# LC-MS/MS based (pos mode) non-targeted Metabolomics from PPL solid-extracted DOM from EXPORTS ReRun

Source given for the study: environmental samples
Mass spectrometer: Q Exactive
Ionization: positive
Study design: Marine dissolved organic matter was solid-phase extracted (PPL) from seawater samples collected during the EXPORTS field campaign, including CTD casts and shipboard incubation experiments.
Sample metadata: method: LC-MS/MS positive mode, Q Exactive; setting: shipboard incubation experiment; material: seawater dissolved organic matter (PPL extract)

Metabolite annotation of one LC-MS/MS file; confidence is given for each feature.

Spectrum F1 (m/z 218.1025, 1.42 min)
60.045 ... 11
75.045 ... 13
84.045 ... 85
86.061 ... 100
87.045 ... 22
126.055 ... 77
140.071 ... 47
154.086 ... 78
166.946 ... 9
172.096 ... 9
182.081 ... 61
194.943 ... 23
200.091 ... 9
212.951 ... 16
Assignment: The ion is C9H16NO5+. (p = 0.99).
Fragment ions: 60.045 = C2H6NO+; 75.045 = C3H7O2+; 84.045 = C4H6NO+; 86.061 = C4H8NO+; 87.045 = C4H7O2+; 126.055 = C6H8NO2+ (C3H8O3 lost); 140.071 = C7H10NO2+ (C2H6O3 lost); 154.086 = C8H12NO2+ (CH2O2 + H2O lost); 182.081 = C9H12NO3+ (2 H2O lost); 200.091 = C9H14NO4+ (H2O lost)
Possible structures for C9H17NO6 [M+H-H2O]+ (probability): COCC1OC(O)C(NC(C)=O)C(O)C1O (0.16); COC1C(CO)OC(O)C(NC(C)=O)C1O (0.05); COC1C(O)C(CO)OC(O)C1NC(C)=O (0.03); none of these (0.76)

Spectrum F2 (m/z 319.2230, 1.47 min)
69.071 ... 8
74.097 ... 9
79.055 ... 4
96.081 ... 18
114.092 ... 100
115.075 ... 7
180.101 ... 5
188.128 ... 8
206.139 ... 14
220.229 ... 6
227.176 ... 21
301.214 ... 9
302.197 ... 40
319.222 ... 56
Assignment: No annotation.

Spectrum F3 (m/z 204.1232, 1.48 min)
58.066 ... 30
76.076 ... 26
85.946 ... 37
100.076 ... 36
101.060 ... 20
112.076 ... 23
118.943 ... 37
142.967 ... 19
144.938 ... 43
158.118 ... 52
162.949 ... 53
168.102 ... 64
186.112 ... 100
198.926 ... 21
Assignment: The ion is C9H18NO4+. (p = 1.00).
Fragment ions: 58.066 = C3H8N+; 76.076 = C3H10NO+; 100.076 = C5H10NO+; 101.060 = C5H9O2+; 112.076 = C6H10NO+ (C3H8O3 lost); 158.118 = C8H16NO2+ (CH2O2 lost); 168.102 = C9H14NO2+ (2 H2O lost); 186.112 = C9H16NO3+ (H2O lost)

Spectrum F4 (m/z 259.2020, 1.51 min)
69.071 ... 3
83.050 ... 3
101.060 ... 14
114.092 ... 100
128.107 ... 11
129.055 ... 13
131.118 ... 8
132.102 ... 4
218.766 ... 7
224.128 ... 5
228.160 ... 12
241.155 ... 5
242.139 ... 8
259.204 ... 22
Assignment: C13H27N2O3+; most likely C13H26N2O3 as [M+H]+. No structure assigned. Class: Fatty Acyls. (p = 0.98).
Fragment ions: 101.060 = C5H9O2+; 114.092 = C6H12NO+; 128.107 = C7H14NO+; 129.055 = C6H9O3+; 131.118 = C6H15N2O+; 132.102 = C6H14NO2+; 228.160 = C12H22NO3+ (CH5N lost); 259.204 = C13H27N2O3+ precursor

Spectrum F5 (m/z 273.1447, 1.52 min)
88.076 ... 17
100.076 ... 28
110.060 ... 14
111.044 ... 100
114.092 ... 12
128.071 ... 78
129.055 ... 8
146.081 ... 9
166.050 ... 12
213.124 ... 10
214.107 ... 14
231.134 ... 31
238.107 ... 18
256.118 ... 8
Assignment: The ion is C12H21N2O5+. (p = 0.99).
Fragment ions: 88.076 = C4H10NO+; 100.076 = C5H10NO+; 110.060 = C6H8NO+; 111.044 = C6H7O2+; 114.092 = C6H12NO+; 128.071 = C6H10NO2+; 129.055 = C6H9O3+; 146.081 = C6H12NO3+; 213.124 = C10H17N2O3+ (C2H4O2 lost); 214.107 = C10H16NO4+ (C2H5NO lost); 231.134 = C10H19N2O4+ (C2H2O lost); 238.107 = C12H16NO4+ (H2O + NH3 lost); 256.118 = C12H18NO5+ (NH3 lost)

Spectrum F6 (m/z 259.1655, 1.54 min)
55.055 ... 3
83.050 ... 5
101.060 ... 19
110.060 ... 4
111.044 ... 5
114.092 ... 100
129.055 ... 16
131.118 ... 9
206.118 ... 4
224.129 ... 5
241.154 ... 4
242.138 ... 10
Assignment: C12H23N2O4+; most likely C12H22N2O4 as [M+H]+. No structure assigned. (p = 0.96).
Fragment ions: 83.050 = C5H7O+; 101.060 = C5H9O2+; 111.044 = C6H7O2+; 114.092 = C6H12NO+; 129.055 = C6H9O3+; 131.118 = C6H15N2O+; 206.118 = C12H16NO2+ (2 H2O + NH3 lost); 224.129 = C12H18NO3+ (H2O + NH3 lost)
Possible structures for C12H22N2O4 [M+H]+ (probability): NC(=O)CCCCCNC(=O)CCCCC(=O)O (in silico) (0.15); none of these (0.85)

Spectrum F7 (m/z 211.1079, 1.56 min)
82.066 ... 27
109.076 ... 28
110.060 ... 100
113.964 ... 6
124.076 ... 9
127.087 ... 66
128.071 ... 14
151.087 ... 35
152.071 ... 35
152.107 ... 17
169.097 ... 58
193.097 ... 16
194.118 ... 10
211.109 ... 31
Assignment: The ion is C10H15N2O3+. (p = 0.99).
Fragment ions: 82.066 = C5H8N+; 109.076 = C6H9N2+; 110.060 = C6H8NO+; 124.076 = C7H10NO+ (C3H5NO2 lost); 127.087 = C6H11N2O+ (C4H4O2 lost); 128.071 = C6H10NO2+ (C4H5NO lost); 151.087 = C8H11N2O+ (C2H4O2 lost); 152.071 = C8H10NO2+ (C2H5NO lost); 152.107 = C9H14NO+ (CHNO2 lost); 169.097 = C8H13N2O2+ (C2H2O lost); 193.097 = C10H13N2O2+ (H2O lost); 211.109 = C10H15N2O3+ precursor

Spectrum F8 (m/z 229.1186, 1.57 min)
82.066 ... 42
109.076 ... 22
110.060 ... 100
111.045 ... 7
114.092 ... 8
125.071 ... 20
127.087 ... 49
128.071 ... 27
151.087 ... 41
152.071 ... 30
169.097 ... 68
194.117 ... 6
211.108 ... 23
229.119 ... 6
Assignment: The ion is C10H17N2O4+. (p = 1.00).
Fragment ions: 82.066 = C5H8N+; 109.076 = C6H9N2+; 110.060 = C6H8NO+; 111.045 = C6H7O2+; 114.092 = C6H12NO+; 125.071 = C6H9N2O+; 127.087 = C6H11N2O+; 128.071 = C6H10NO2+; 151.087 = C8H11N2O+ (C2H6O3 lost); 152.071 = C8H10NO2+ (C2H7NO2 lost); 169.097 = C8H13N2O2+ (C2H4O2 lost); 211.108 = C10H15N2O3+ (H2O lost); 229.119 = C10H17N2O4+ precursor

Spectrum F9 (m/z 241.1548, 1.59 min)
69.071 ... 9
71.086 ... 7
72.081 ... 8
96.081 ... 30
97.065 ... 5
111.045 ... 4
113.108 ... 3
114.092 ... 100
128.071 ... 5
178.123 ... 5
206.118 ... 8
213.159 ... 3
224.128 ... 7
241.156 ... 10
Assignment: The ion is C12H21N2O3+. (p = 1.00).
Fragment ions: 69.071 = C5H9+; 71.086 = C5H11+; 72.081 = C4H10N+; 96.081 = C6H10N+; 97.065 = C6H9O+; 114.092 = C6H12NO+; 128.071 = C6H10NO2+; 178.123 = C11H16NO+ (CH5NO2 lost); 206.118 = C12H16NO2+ (H2O + NH3 lost); 224.128 = C12H18NO3+ (NH3 lost); 241.156 = C12H21N2O3+ precursor

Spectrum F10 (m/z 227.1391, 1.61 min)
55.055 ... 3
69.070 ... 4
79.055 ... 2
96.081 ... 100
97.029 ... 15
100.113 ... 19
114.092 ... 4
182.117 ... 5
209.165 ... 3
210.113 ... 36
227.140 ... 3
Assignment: The ion is C11H19N2O3+. (p = 0.99).
Fragment ions: 69.070 = C5H9+; 96.081 = C6H10N+; 97.029 = C5H5O2+; 100.113 = C6H14N+; 182.117 = C10H16NO2+ (CH3NO lost); 210.113 = C11H16NO3+ (NH3 lost); 227.140 = C11H19N2O3+ precursor

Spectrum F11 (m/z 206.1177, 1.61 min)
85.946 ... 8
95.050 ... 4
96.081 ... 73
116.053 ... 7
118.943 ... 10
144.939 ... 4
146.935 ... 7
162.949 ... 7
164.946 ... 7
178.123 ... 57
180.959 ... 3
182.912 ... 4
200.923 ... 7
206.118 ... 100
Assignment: The ion is C12H16NO2+. Another ion of the same compound would help confirm this. (p = 0.98).
Fragment ions: 95.050 = C6H7O+; 96.081 = C6H10N+; 178.123 = C11H16NO+ (CO lost); 206.118 = C12H16NO2+ precursor

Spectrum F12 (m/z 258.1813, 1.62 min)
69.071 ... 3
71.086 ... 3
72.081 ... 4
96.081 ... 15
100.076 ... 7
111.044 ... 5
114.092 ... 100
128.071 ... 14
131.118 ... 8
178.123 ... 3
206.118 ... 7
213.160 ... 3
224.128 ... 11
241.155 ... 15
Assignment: The ion is C12H24N3O3+. (p = 1.00).
Fragment ions: 96.081 = C6H10N+; 100.076 = C5H10NO+; 111.044 = C6H7O2+; 114.092 = C6H12NO+; 128.071 = C6H10NO2+; 131.118 = C6H15N2O+; 241.155 = C12H21N2O3+ (NH3 lost)

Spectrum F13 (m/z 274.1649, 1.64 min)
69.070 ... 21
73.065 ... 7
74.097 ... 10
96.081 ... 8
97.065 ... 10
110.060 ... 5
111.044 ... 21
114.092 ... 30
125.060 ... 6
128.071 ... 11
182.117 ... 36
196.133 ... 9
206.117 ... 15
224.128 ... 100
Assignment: C13H24NO5+; most likely C13H23NO5 as [M+H]+. No structure assigned. Class: Fatty Acyls. (p = 0.92).
Fragment ions: 69.070 = C5H9+; 73.065 = C4H9O+; 74.097 = C4H12N+; 96.081 = C6H10N+; 97.065 = C6H9O+; 110.060 = C6H8NO+; 111.044 = C6H7O2+; 114.092 = C6H12NO+; 125.060 = C7H9O2+; 128.071 = C6H10NO2+; 182.117 = C10H16NO2+ (C3H8O3 lost); 196.133 = C11H18NO2+ (C2H6O3 lost); 206.117 = C12H16NO2+ (CH8O3 lost); 224.128 = C12H18NO3+ (CH6O2 lost)
Possible structures for C13H23NO5 [M+H]+ (probability): 6-[(6-methoxy-6-oxohexyl)amino]-6-oxohexanoic acid, COC(=O)CCCCCNC(=O)CCCCC(=O)O (0.24); O=C(O)CCCCCNC(=O)CCCCCC(=O)O (in silico) (0.16); none of these (0.60)

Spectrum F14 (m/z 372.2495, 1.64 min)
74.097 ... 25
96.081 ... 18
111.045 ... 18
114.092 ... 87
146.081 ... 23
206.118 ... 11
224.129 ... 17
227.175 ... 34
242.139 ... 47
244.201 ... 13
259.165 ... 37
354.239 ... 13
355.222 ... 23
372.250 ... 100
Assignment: C18H34N3O5+; most likely C18H33N3O5 as [M+H]+. No structure assigned. (p = 0.91).
Fragment ions: 74.097 = C4H12N+; 96.081 = C6H10N+; 111.045 = C6H7O2+; 114.092 = C6H12NO+; 146.081 = C6H12NO3+; 224.129 = C12H18NO3+; 227.175 = C12H23N2O2+; 242.139 = C12H20NO4+; 259.165 = C12H23N2O4+; 354.239 = C18H32N3O4+ (H2O lost); 372.250 = C18H34N3O5+ precursor

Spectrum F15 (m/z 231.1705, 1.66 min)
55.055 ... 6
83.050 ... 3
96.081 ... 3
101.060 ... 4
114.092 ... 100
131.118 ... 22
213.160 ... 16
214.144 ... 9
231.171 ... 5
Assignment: The ion is C11H23N2O3+. (p = 0.96).
Fragment ions: 55.055 = C4H7+; 114.092 = C6H12NO+; 131.118 = C6H15N2O+; 213.160 = C11H21N2O2+ (H2O lost); 214.144 = C11H20NO3+ (NH3 lost); 231.171 = C11H23N2O3+ precursor
Possible structures for C11H22N2O3 [M+H]+ (probability): 6-(5-hydroxypentanoylamino)hexanamide, NC(=O)CCCCCNC(=O)CCCCO (0.25); none of these (0.75)

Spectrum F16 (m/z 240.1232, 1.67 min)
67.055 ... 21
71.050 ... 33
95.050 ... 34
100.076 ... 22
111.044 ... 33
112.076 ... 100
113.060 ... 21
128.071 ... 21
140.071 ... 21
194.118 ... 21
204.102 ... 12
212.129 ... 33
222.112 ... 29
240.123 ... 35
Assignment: The ion is C12H18NO4+. (p = 1.00).
Fragment ions: 67.055 = C5H7+; 71.050 = C4H7O+; 95.050 = C6H7O+; 100.076 = C5H10NO+; 111.044 = C6H7O2+; 112.076 = C6H10NO+; 113.060 = C6H9O2+; 128.071 = C6H10NO2+; 140.071 = C7H10NO2+; 194.118 = C11H16NO2+ (CH2O2 lost); 204.102 = C12H14NO2+ (2 H2O lost); 212.129 = C11H18NO3+ (CO lost); 222.112 = C12H16NO3+ (H2O lost); 240.123 = C12H18NO4+ precursor

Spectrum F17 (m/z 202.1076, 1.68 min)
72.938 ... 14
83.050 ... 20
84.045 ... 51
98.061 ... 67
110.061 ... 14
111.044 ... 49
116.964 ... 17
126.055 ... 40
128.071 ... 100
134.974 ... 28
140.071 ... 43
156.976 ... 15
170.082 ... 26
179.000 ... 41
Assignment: The ion is C9H16NO4+. (p = 1.00).
Fragment ions: 83.050 = C5H7O+; 84.045 = C4H6NO+; 98.061 = C5H8NO+; 110.061 = C6H8NO+ (C3H8O3 lost); 111.044 = C6H7O2+ (C3H9NO2 lost); 126.055 = C6H8NO2+ (C3H8O2 lost); 128.071 = C6H10NO2+ (C3H6O2 lost); 140.071 = C7H10NO2+ (C2H6O2 lost); 170.082 = C8H12NO3+ (CH4O lost)

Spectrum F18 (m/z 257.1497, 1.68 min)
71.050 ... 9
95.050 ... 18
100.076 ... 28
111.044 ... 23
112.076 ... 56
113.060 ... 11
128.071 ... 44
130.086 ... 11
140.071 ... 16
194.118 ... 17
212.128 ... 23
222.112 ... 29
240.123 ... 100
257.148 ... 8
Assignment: The ion is C12H21N2O4+. (p = 0.99).
Fragment ions: 71.050 = C4H7O+; 95.050 = C6H7O+; 100.076 = C5H10NO+; 111.044 = C6H7O2+; 112.076 = C6H10NO+; 113.060 = C6H9O2+; 128.071 = C6H10NO2+; 130.086 = C6H12NO2+; 140.071 = C7H10NO2+; 194.118 = C11H16NO2+ (CH5NO2 lost); 212.128 = C11H18NO3+ (CH3NO lost); 222.112 = C12H16NO3+ (H2O + NH3 lost); 240.123 = C12H18NO4+ (NH3 lost); 257.148 = C12H21N2O4+ precursor

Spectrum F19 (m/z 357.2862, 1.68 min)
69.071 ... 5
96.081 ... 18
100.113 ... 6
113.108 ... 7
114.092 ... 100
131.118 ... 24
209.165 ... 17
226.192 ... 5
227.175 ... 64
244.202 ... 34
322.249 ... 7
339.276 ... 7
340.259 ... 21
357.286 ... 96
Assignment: C18H37N4O3+; most likely C18H36N4O3 as [M+H]+. No structure assigned. (p = 0.99).
Fragment ions: 69.071 = C5H9+; 96.081 = C6H10N+; 100.113 = C6H14N+; 113.108 = C6H13N2+; 114.092 = C6H12NO+; 131.118 = C6H15N2O+; 209.165 = C12H21N2O+; 226.192 = C12H24N3O+; 227.175 = C12H23N2O2+; 244.202 = C12H26N3O2+; 322.249 = C18H32N3O2+ (H2O + NH3 lost); 339.276 = C18H35N4O2+ (H2O lost); 340.259 = C18H34N3O3+ (NH3 lost); 357.286 = C18H37N4O3+ precursor
Possible structures for C18H36N4O3 [M+H]+ (probability): NCCCCCC(=O)NCCCCCC(=O)NCCCCCC(N)=O (in silico) (0.21); none of these (0.79)

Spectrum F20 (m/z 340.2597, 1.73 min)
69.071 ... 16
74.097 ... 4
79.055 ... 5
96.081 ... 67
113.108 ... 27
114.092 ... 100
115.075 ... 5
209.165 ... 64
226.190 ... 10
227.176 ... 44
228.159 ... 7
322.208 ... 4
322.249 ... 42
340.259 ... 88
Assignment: The ion is C18H34N3O3+. Class: Lactams. (p = 0.99).
Fragment ions: 69.071 = C5H9+; 74.097 = C4H12N+; 79.055 = C6H7+; 96.081 = C6H10N+; 113.108 = C6H13N2+; 114.092 = C6H12NO+; 115.075 = C6H11O2+; 209.165 = C12H21N2O+; 227.176 = C12H23N2O2+; 322.249 = C18H32N3O2+ (H2O lost); 340.259 = C18H34N3O3+ precursor

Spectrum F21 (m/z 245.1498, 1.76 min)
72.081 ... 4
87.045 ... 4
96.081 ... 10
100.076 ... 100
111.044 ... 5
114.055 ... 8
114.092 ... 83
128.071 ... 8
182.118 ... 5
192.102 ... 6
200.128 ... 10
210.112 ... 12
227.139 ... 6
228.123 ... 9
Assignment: The ion is C11H21N2O4+. (p = 1.00).
Fragment ions: 72.081 = C4H10N+; 87.045 = C4H7O2+; 96.081 = C6H10N+; 100.076 = C5H10NO+; 111.044 = C6H7O2+; 114.055 = C5H8NO2+; 114.092 = C6H12NO+; 128.071 = C6H10NO2+; 182.118 = C10H16NO2+ (CH5NO2 lost); 192.102 = C11H14NO2+ (2 H2O + NH3 lost); 200.128 = C10H18NO3+ (CH3NO lost); 210.112 = C11H16NO3+ (H2O + NH3 lost); 227.139 = C11H19N2O3+ (H2O lost); 228.123 = C11H18NO4+ (NH3 lost)

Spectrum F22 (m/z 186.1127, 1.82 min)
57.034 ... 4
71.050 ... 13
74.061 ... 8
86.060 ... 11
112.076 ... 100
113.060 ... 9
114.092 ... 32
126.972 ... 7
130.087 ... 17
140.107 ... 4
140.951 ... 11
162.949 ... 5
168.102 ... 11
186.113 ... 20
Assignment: The ion is C9H16NO3+. (p = 0.99).
Fragment ions: 57.034 = C3H5O+; 71.050 = C4H7O+; 74.061 = C3H8NO+; 86.060 = C4H8NO+; 112.076 = C6H10NO+ (C3H6O2 lost); 113.060 = C6H9O2+ (C3H7NO lost); 114.092 = C6H12NO+ (C3H4O2 lost); 130.087 = C6H12NO2+ (C3H4O lost); 140.107 = C8H14NO+ (CH2O2 lost); 168.102 = C9H14NO2+ (H2O lost); 186.113 = C9H16NO3+ precursor

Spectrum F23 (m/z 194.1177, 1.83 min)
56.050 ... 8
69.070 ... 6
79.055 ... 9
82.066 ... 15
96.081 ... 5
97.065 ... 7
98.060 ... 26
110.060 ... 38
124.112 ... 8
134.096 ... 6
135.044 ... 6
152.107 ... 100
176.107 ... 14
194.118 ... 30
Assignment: The ion is C11H16NO2+. (p = 1.00).
Fragment ions: 56.050 = C3H6N+; 69.070 = C5H9+; 79.055 = C6H7+; 82.066 = C5H8N+; 96.081 = C6H10N+ (C5H6O2 lost); 97.065 = C6H9O+ (C5H7NO lost); 98.060 = C5H8NO+ (C6H8O lost); 110.060 = C6H8NO+ (C5H8O lost); 124.112 = C8H14N+ (C3H2O2 lost); 134.096 = C9H12N+ (C2H4O2 lost); 135.044 = C8H7O2+ (C3H9N lost); 152.107 = C9H14NO+ (C2H2O lost); 176.107 = C11H14NO+ (H2O lost); 194.118 = C11H16NO2+ precursor

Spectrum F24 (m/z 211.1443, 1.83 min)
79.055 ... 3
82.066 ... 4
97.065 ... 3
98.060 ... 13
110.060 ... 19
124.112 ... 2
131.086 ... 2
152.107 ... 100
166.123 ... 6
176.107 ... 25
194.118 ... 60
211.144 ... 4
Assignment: The ion is C11H19N2O2+. (p = 1.00).
Fragment ions: 98.060 = C5H8NO+; 110.060 = C6H8NO+; 152.107 = C9H14NO+ (C2H5NO lost); 166.123 = C10H16NO+ (CH3NO lost); 176.107 = C11H14NO+ (H2O + NH3 lost); 194.118 = C11H16NO2+ (NH3 lost); 211.144 = C11H19N2O2+ precursor

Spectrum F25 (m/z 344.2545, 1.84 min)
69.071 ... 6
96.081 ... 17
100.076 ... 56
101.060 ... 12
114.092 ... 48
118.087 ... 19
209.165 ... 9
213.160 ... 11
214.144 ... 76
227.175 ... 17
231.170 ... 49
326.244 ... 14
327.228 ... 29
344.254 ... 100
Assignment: C17H34N3O4+; most likely C17H33N3O4 as [M+H]+. No structure assigned. (p = 0.99).
Fragment ions: 69.071 = C5H9+; 96.081 = C6H10N+; 100.076 = C5H10NO+; 101.060 = C5H9O2+; 114.092 = C6H12NO+; 118.087 = C5H12NO2+; 209.165 = C12H21N2O+; 213.160 = C11H21N2O2+; 214.144 = C11H20NO3+; 227.175 = C12H23N2O2+; 231.170 = C11H23N2O3+; 326.244 = C17H32N3O3+ (H2O lost); 327.228 = C17H31N2O4+ (NH3 lost); 344.254 = C17H34N3O4+ precursor
Possible structures for C17H33N3O4 [M+H]+ (probability): NCCCCCC(=O)NCCCCCC(=O)NCCCCC(=O)O (in silico) (0.14); CC(C)C(NC(=O)CCCCCNC(=O)CCCCCN)C(=O)O (in silico) (0.03); none of these (0.83)

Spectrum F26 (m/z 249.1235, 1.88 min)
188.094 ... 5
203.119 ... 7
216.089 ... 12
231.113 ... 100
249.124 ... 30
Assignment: C13H17N2O3+; most likely C13H16N2O3 as [M+H]+. No structure assigned. (p = 0.74).
Fragment ions: 203.119 = C12H15N2O+ (CH2O2 lost); 216.089 = C12H12N2O2+•; 231.113 = C13H15N2O2+ (H2O lost); 249.124 = C13H17N2O3+ precursor
Possible structures for C13H16N2O3 [M+H]+ (probability): CC1=C(N2CC2)C(=O)C(CCO)=C(N2CC2)C1=O (0.07); Cc1c(CO)c2c(n1C)C(=O)C=C(N(C)C)C2=O (0.07); none of these (0.86)

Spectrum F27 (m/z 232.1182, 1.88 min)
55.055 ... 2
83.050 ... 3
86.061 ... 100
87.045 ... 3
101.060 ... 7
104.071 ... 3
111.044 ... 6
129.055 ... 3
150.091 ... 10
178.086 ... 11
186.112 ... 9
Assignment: C10H18NO5+; most likely C10H17NO5 as [M+H]+. No structure assigned. Class: Carboxylic acids and derivatives. (p = 0.99).
Fragment ions: 86.061 = C4H8NO+; 101.060 = C5H9O2+; 111.044 = C6H7O2+; 150.091 = C9H12NO+ (CH6O4 lost); 178.086 = C10H12NO2+ (3 H2O lost); 186.112 = C9H16NO3+ (CH2O2 lost)
Possible structures for C10H17NO5 [M+H]+ (probability): 6-(3-carboxypropylamino)-6-oxohexanoic acid, O=C(O)CCCCC(=O)NCCCC(=O)O (in silico) (0.15); none of these (0.85)

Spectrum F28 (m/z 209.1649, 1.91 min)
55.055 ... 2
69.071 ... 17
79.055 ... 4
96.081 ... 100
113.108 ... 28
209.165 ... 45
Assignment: The ion is C12H21N2O+. Possibly formed in the source. (p = 0.99).
Fragment ions: 69.071 = C5H9+; 96.081 = C6H10N+; 113.108 = C6H13N2+ (C6H8O lost); 209.165 = C12H21N2O+ precursor

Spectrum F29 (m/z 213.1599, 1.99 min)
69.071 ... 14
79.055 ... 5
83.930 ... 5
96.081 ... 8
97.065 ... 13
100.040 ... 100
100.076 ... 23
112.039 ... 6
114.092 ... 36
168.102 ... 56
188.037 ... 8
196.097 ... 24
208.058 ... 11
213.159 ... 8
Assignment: The ion is C11H21N2O2+. (p = 0.93).
Fragment ions: 69.071 = C5H9+; 79.055 = C6H7+; 96.081 = C6H10N+; 97.065 = C6H9O+; 100.040 = C4H6NO2+; 100.076 = C5H10NO+; 112.039 = C5H6NO2+; 114.092 = C6H12NO+ (C5H9NO lost); 168.102 = C9H14NO2+ (C2H7N lost); 213.159 = C11H21N2O2+ precursor

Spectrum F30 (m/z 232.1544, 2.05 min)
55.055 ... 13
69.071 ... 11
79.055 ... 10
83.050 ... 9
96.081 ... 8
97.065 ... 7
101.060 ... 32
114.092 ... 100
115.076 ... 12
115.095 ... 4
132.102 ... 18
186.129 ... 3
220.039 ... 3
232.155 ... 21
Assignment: The ion is C11H22NO4+. (p = 1.00).
Fragment ions: 55.055 = C4H7+; 69.071 = C5H9+; 79.055 = C6H7+; 83.050 = C5H7O+; 96.081 = C6H10N+; 97.065 = C6H9O+; 101.060 = C5H9O2+; 114.092 = C6H12NO+; 115.076 = C6H11O2+; 132.102 = C6H14NO2+; 232.155 = C11H22NO4+ precursor
